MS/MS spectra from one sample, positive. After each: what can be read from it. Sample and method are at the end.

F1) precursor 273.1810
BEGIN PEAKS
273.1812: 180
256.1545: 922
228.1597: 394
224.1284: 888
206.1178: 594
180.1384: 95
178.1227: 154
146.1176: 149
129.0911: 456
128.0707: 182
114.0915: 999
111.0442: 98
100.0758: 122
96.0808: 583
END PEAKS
Ion C13H25N2O4+, likely [M+H]+ of C13H24N2O4; structure open. Class: Fatty Acyls. RT 4.1 min.
Fragment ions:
  273.1812 C13H25N2O4+ (precursor)
  256.1545 C13H22NO4+ (loss of NH3)
  228.1597 C12H22NO3+ (loss of CH3NO)
  224.1284 C12H18NO3+ (loss of CH7NO)
  206.1178 C12H16NO2+ (loss of CH9NO2)
  180.1384 C11H18NO+ (loss of C2H7NO3)
  178.1227 C11H16NO+ (loss of C2H9NO3)
  146.1176 C7H16NO2+
  129.0911 C7H13O2+
  128.0707 C6H10NO2+
  114.0915 C6H12NO+
  111.0442 C6H7O2+
  100.0758 C5H10NO+
  96.0808 C6H10N+
Chance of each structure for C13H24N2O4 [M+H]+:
  COC(=O)CCCCCNC(=O)CCCCC(N)=O (in silico) 0.19
  other 0.81

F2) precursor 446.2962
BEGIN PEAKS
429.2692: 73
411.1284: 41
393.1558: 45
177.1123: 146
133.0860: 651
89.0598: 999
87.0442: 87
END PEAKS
Ion C19H44NO10+, likely [M+NH4]+ of C19H40O10; structure open. RT 4.1 min.
Fragment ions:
  429.2692 C19H41O10+ (loss of NH3)
  177.1123 C8H17O4+
  133.0860 C6H13O3+
  89.0598 C4H9O2+
  87.0442 C4H7O2+
Chance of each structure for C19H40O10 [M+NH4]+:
  nonaethylene glycol monomethyl ether, COCCOCCOCCOCCOCCOCCOCCOCCOCCO 0.12
  CC(O)COCCOCCOCCOCCOCCOCCOCCOCCO 0.03
  other 0.85

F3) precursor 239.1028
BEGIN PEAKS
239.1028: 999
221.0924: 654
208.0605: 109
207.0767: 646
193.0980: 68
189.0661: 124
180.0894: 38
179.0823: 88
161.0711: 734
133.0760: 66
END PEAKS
Ion C11H15N2O4+, likely [M+H]+ of C11H14N2O4; structure open. RT 4.1 min.
Fragment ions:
  239.1028 C11H15N2O4+ (precursor)
  221.0924 C11H13N2O3+ (loss of H2O)
  208.0605 C10H10NO4+ (loss of CH5N)
  207.0767 C10H11N2O3+ (loss of CH4O)
  193.0980 C10H13N2O2+ (loss of CH2O2)
  189.0661 C10H9N2O2+ (loss of CH6O2)
  179.0823 C9H11N2O2+ (loss of C2H4O2)
  161.0711 C9H9N2O+ (loss of C2H6O3)
  133.0760 C8H9N2+
Chance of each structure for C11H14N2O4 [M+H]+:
  3-[5-(3-methoxy-3-oxopropyl)pyrazin-2-yl]propanoic acid, COC(=O)CCc1cnc(CCC(=O)O)cn1 0.18
  other 0.82

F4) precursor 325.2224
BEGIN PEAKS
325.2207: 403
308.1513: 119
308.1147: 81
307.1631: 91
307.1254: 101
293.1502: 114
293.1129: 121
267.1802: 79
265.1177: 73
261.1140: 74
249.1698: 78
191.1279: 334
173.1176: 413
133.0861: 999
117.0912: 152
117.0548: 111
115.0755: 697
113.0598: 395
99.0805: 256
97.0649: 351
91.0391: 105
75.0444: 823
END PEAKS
Ion C15H33O7+, likely [M+H]+ of C15H32O7; structure open. RT 4.3 min.
Fragment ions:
  325.2207 C15H33O7+ (precursor)
  267.1802 C12H27O6+ (loss of C3H6O)
  249.1698 C12H25O5+ (loss of C3H8O2)
  191.1279 C9H19O4+
  173.1176 C9H17O3+
  133.0861 C6H13O3+
  117.0912 C6H13O2+
  117.0548 C5H9O3+
  115.0755 C6H11O2+
  113.0598 C6H9O2+
  99.0805 C6H11O+
  97.0649 C6H9O+
  91.0391 C3H7O3+
  75.0444 C3H7O2+

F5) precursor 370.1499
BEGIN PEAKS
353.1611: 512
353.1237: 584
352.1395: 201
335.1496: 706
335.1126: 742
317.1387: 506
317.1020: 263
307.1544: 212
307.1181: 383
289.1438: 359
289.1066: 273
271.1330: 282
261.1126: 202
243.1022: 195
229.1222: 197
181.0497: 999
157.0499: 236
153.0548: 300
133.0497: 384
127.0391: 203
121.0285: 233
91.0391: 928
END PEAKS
The ion is C17H24NO8+. RT 4.3 min.
Fragment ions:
  353.1237 C17H21O8+ (loss of NH3)
  352.1395 C17H22NO7+ (loss of H2O)
  335.1126 C17H19O7+ (loss of H2O + NH3)
  317.1020 C17H17O6+ (loss of 2 H2O + NH3)
  307.1181 C16H19O6+ (loss of CH5NO2)
  289.1066 C16H17O5+ (loss of CH7NO3)
  261.1126 C15H17O4+
  243.1022 C15H15O3+
  229.1222 C15H17O2+
  181.0497 C9H9O4+
  157.0499 C7H9O4+
  153.0548 C8H9O3+
  133.0497 C5H9O4+
  127.0391 C6H7O3+
  121.0285 C7H5O2+
  91.0391 C3H7O3+

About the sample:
Source given for the study: Ocean Environmental Samples
MS platform: Q Exactive
Method: Q Exactive
Dataset: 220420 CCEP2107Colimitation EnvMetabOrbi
